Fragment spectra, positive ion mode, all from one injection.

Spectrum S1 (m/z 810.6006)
1) 184.0746:100.0 (C5H15NO4P+)
2) 810.5988:25.1 (C46H85NO8P+ precursor)
3) 185.0766:5.3
4) 125.0008:5.1 (C2H6O4P+)
Fragments are those of a phosphatidylcholine. Mass fits PC 38:4, C46H84NO8P, as [M+H]+. Eluted at 639 s.

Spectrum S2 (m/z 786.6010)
1) 184.0736:100.0 (C5H15NO4P+)
2) 786.6028:13.9 (C44H85NO8P+ precursor)
3) 125.0005:6.6 (C2H6O4P+)
4) 185.0781:5.6
PC 36:2, C44H84NO8P, [M+H]+; phosphatidylcholine by its class-specific fragments. Eluted at 639 s.

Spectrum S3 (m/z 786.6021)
1) 184.0749:100.0 (C5H15NO4P+)
2) 786.5995:30.3 (C44H85NO8P+ precursor)
3) 185.0760:9.0
4) 783.5793:4.6
5) 86.1007:4.4
6) 124.9996:3.7
7) 784.5787:3.3
PC 36:2, C44H84NO8P, [M+H]+; phosphatidylcholine by its class-specific fragments. Eluted at 640 s.

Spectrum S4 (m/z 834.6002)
1) 184.0756:100.0
2) 834.5958:34.9
3) 832.5797:20.2
4) 316.2353:11.1
5) 830.4822:9.7
6) 123.0443:8.7 (C7H7O2+)
7) 759.7997:8.5
8) 591.6855:8.3
9) 831.6901:8.3
10) 575.5042:8.1 (C37H67O4+)
11) 458.2199:7.9
12) 652.5233:7.9
13) 555.2592:7.3
14) 679.9180:7.3
15) 171.1150:7.1
16) 570.6021:7.1 (C40H76N+)
17) 587.3901:7.1 (C35H56O5P+)
18) 652.5895:7.1 (C40H78NO5+)
19) 195.9666:6.9
20) 488.9453:6.9
21) 652.6306:6.9
22) 807.9937:6.9
23) 98.0394:6.7
24) 267.1216:6.7
25) 367.8979:6.7
26) 760.0260:6.7
27) 103.0972:6.5
28) 124.9983:6.5
Level 3: PC 40:6 | C48H84NO8P | [M+H]+. Eluted at 641 s.

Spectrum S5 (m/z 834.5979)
1) 184.0746:100.0 (C5H15NO4P+)
2) 575.5050:12.2 (C37H67O4+)
3) 808.0194:6.9
4) 183.1338:6.7
5) 652.5939:6.6 (C40H78NO5+)
6) 584.4279:6.1 (C36H59NO3P+)
7) 166.0676:5.9
8) 111.1187:5.6
9) 135.0805:5.6 (C9H11O+)
10) 159.1152:5.6
11) 475.9448:5.6
12) 509.0625:5.6
13) 832.6255:5.6
14) 832.4354:5.5
15) 308.8533:5.2
16) 652.5385:5.2
17) 806.5289:5.2
18) 125.0000:5.0 (C2H6O4P+)
19) 163.1139:5.0
20) 291.9869:5.0
21) 658.9912:5.0
22) 754.9671:5.0
23) 286.7798:4.9
24) 373.2863:4.9
25) 518.1855:4.9
26) 347.9813:4.4
27) 645.5267:4.4 (C37H74O6P+)
28) 686.2194:4.4
phosphatidylcholine; PC 40:6; C48H84NO8P; [M+H]+. Sum composition; the individual chains are not resolved. Eluted at 643 s.

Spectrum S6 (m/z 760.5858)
1) 184.0742:100.0 (C5H15NO4P+)
2) 760.5861:45.8 (C42H83NO8P+ precursor)
3) 185.0783:8.0
4) 125.0006:6.4 (C2H6O4P+)
5) 758.5709:3.8
Fragments are those of a phosphatidylcholine. Mass fits PC 34:1, C42H82NO8P, as [M+H]+. Eluted at 653 s.

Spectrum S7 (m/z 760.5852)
1) 184.0744:100.0 (C5H15NO4P+)
2) 760.5822:25.7 (C42H83NO8P+ precursor)
3) 125.0024:5.6
4) 185.0777:5.3
Lipid: PC 34:1 (C42H82NO8P, [M+H]+). Eluted at 654 s.

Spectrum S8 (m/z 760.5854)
1) 184.0744:100.0 (C5H15NO4P+)
2) 760.5842:38.0 (C42H83NO8P+ precursor)
3) 185.0786:4.4
4) 125.0010:4.3 (C2H6O4P+)
Fragments are those of a phosphatidylcholine. Mass fits PC 34:1, C42H82NO8P, as [M+H]+. Eluted at 655 s.

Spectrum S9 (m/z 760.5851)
1) 184.0750:100.0 (C5H15NO4P+)
2) 760.5851:28.8 (C42H83NO8P+ precursor)
3) 185.0777:7.4
4) 125.0008:5.2 (C2H6O4P+)
phosphatidylcholine; PC 34:1; C42H82NO8P; [M+H]+. Eluted at 657 s.

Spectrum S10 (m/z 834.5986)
1) 184.0757:100.0
2) 834.5937:25.1
3) 832.5696:11.7
4) 323.9291:9.6
5) 185.0800:9.4
6) 830.4805:7.8
7) 380.1391:7.6
8) 372.1824:7.0
9) 777.6110:7.0
10) 138.0667:6.8
11) 295.1415:6.8
12) 364.0376:6.8
13) 170.0499:6.5
14) 437.1917:6.5
15) 367.2163:6.3
16) 160.0923:6.0
17) 235.2379:6.0
18) 295.9796:6.0
19) 341.1611:6.0
20) 553.4094:6.0
21) 814.4926:6.0
22) 123.9813:5.8
23) 309.1636:5.8 (C17H26O3P+)
24) 477.2908:5.8
25) 357.1578:5.5
26) 86.0946:5.3
27) 122.0315:5.3
28) 275.0603:5.3
[M+H]+ of PC 40:6, C48H84NO8P (rule-based lipid annotation). Eluted at 659 s.

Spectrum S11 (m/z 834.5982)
1) 184.0742:100.0 (C5H15NO4P+)
2) 124.9993:15.7
3) 185.0762:12.8
4) 652.6099:8.6
5) 808.0119:8.4
6) 834.5894:7.6
7) 651.5277:7.1
8) 832.5870:6.9
9) 155.0226:6.3
10) 123.0408:6.0
11) 415.2108:5.9
12) 497.3854:5.9
13) 649.5153:5.9
14) 653.5540:5.2
15) 86.0999:5.0
16) 323.1909:5.0
17) 576.5157:5.0
18) 437.7109:4.8
19) 541.2762:4.8
20) 830.4911:4.8
21) 265.0982:4.7
22) 370.9496:4.7
23) 592.0240:4.7
24) 506.3619:4.6 (C26H53NO6P+)
25) 696.6528:4.6
26) 221.1813:4.4
27) 365.2173:4.3
28) 227.9315:4.2
[M+H]+ of PC 40:6, C48H84NO8P (rule-based lipid annotation). Eluted at 661 s.

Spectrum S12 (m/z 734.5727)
1) 184.0745:100.0 (C5H15NO4P+)
2) 734.5689:26.4 (C40H81NO8P+ precursor)
3) 318.0582:20.1
4) 113.0797:16.8
5) 293.8424:14.9
6) 123.0454:14.5 (C7H7O2+)
7) 279.1585:14.5
8) 147.0790:14.2
9) 126.0567:13.5
10) 135.0468:12.5
11) 397.1834:12.5
12) 528.6854:12.5
13) 690.2686:12.5
14) 361.8141:12.2
15) 650.1917:12.2
16) 707.3201:12.2
17) 206.9246:11.9
18) 222.1307:11.2
19) 589.5519:11.2
20) 415.7430:10.9
21) 327.0492:10.6
22) 569.2466:10.6
23) 573.4129:10.6
24) 237.9927:10.2
25) 506.3408:10.2
26) 95.0487:9.9
27) 195.1000:9.9
28) 357.2285:9.9
phosphatidylcholine; PC 32:0; C40H80NO8P; [M+H]+. Eluted at 666 s.

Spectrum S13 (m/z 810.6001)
1) 184.0744:100.0 (C5H15NO4P+)
2) 810.6017:17.2 (C46H85NO8P+ precursor)
3) 125.0021:6.3
4) 86.0966:4.2 (C5H12N+)
5) 185.0779:4.1
phosphatidylcholine; PC 38:4; C46H84NO8P; [M+H]+. Eluted at 670 s.

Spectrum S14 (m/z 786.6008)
1) 184.0743:100.0 (C5H15NO4P+)
2) 786.6014:38.5 (C44H85NO8P+ precursor)
3) 185.0773:6.1
4) 125.0011:4.9 (C2H6O4P+)
phosphatidylcholine; PC 36:2; C44H84NO8P; [M+H]+. Eluted at 671 s.

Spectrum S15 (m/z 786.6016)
1) 184.0741:100.0 (C5H15NO4P+)
2) 786.6016:30.3 (C44H85NO8P+ precursor)
3) 185.0757:8.4
4) 124.9992:4.9
Fragments are those of a phosphatidylcholine. Mass fits PC 36:2, C44H84NO8P, as [M+H]+. Eluted at 674 s.

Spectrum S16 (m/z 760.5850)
1) 184.0747:100.0 (C5H15NO4P+)
2) 760.5870:39.2 (C42H83NO8P+ precursor)
3) 185.0775:5.4
PC 34:1, C42H82NO8P, [M+H]+; phosphatidylcholine by its class-specific fragments. Eluted at 687 s.

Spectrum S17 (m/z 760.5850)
1) 184.0749:100.0 (C5H15NO4P+)
2) 760.5875:35.2 (C42H83NO8P+ precursor)
3) 125.0007:6.4 (C2H6O4P+)
4) 185.0768:3.9
5) 758.5624:3.3
6) 86.0972:3.2
phosphatidylcholine; PC 34:1; C42H82NO8P; [M+H]+. Eluted at 688 s.

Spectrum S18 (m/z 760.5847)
1) 184.0741:100.0 (C5H15NO4P+)
2) 760.5861:32.2 (C42H83NO8P+ precursor)
3) 125.0006:5.5 (C2H6O4P+)
4) 185.0781:4.8
5) 758.5758:4.6
Lipid: PC 34:1 (C42H82NO8P, [M+H]+). Eluted at 690 s.

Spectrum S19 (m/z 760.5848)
1) 184.0744:100.0 (C5H15NO4P+)
2) 760.5818:34.4 (C42H83NO8P+ precursor)
3) 125.0009:6.4 (C2H6O4P+)
4) 185.0766:5.4
[M+H]+ of PC 34:1, C42H82NO8P (rule-based lipid annotation). Eluted at 691 s.

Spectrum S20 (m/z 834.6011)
1) 184.0736:100.0 (C5H15NO4P+)
2) 834.6068:17.3 (C48H85NO8P+ precursor)
3) 146.9872:14.3
4) 830.4948:11.3
5) 832.5759:11.3
6) 125.0016:10.0
7) 651.5895:8.1 (C41H80O3P+)
8) 832.4262:7.4
9) 186.0773:7.2
10) 808.9982:6.8
11) 164.9185:6.6
12) 257.0443:6.5 (C7H14O8P+)
13) 267.1246:6.5 (C14H19O5+)
14) 831.5065:6.4
15) 300.0718:5.9
16) 101.0608:5.7 (C5H9O2+)
17) 154.9905:5.7 (C6H4O3P+)
18) 175.1480:5.7
19) 345.2736:5.7
20) 597.6964:5.7
21) 86.0962:5.5 (C5H12N+)
22) 652.5396:5.5
23) 360.3246:5.4
24) 329.1654:5.2
25) 722.3908:5.2
26) 185.0752:5.1
27) 267.0033:5.1
28) 283.1604:5.1
[M+H]+ of PC 40:6, C48H84NO8P. Estimated probability 0.91. Eluted at 694 s.

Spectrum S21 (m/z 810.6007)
1) 184.0739:100.0 (C5H15NO4P+)
2) 810.5999:15.0 (C46H85NO8P+ precursor)
3) 808.5771:13.5
4) 125.0013:6.3 (C2H6O4P+)
5) 146.9829:3.6
6) 86.0963:3.4
Likely formula C46H84NO8P ([M+H]+, ion C46H85NO8P+). Estimated probability 0.96. Eluted at 698 s.

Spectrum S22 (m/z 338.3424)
1) 338.3425:100.0 (C22H44NO+ precursor)
2) 321.3164:24.8 (C22H41O+ (loss of NH3))
3) 83.0873:12.1
4) 322.3209:9.3
5) 97.1020:8.7 (C7H13+)
6) 303.3071:8.6 (C22H39+ (loss of H2O + NH3))
7) 135.1176:8.1 (C10H15+)
8) 111.1180:7.9 (C8H15+)
9) 114.0932:6.9
10) 100.0768:6.1 (C5H10NO+)
11) 128.1066:5.2
12) 156.1382:5.1
13) 95.0857:4.6 (C7H11+)
14) 84.0907:3.9
15) 109.1021:3.7 (C8H13+)
16) 125.1322:3.7
17) 86.0603:3.5 (C4H8NO+)
18) 163.1525:3.2
19) 296.3324:3.0 (C20H42N+ (loss of C2H2O))
20) 167.1441:2.9 (C11H19O+)
21) 137.1350:2.8
22) 184.1717:2.7 (C11H22NO+)
23) 142.1243:2.6 (C8H16NO+)
24) 167.1791:2.6
25) 198.1851:2.5
26) 304.3067:2.5
27) 149.1332:2.5 (C11H17+)
28) 139.1116:2.3 (C9H15O+)
Likely formula C22H43NO ([M+H]+, ion C22H44NO+). Likely class: Fatty Acyls. Estimated probability 0.95. Eluted at 716 s.

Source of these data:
Organism: Mus musculus
Instrument: maXis 4G
Extract: methanol
Material: peripheral blood plasma
Dose: 10x dilution
Setting: specific-pathogen-free
Study: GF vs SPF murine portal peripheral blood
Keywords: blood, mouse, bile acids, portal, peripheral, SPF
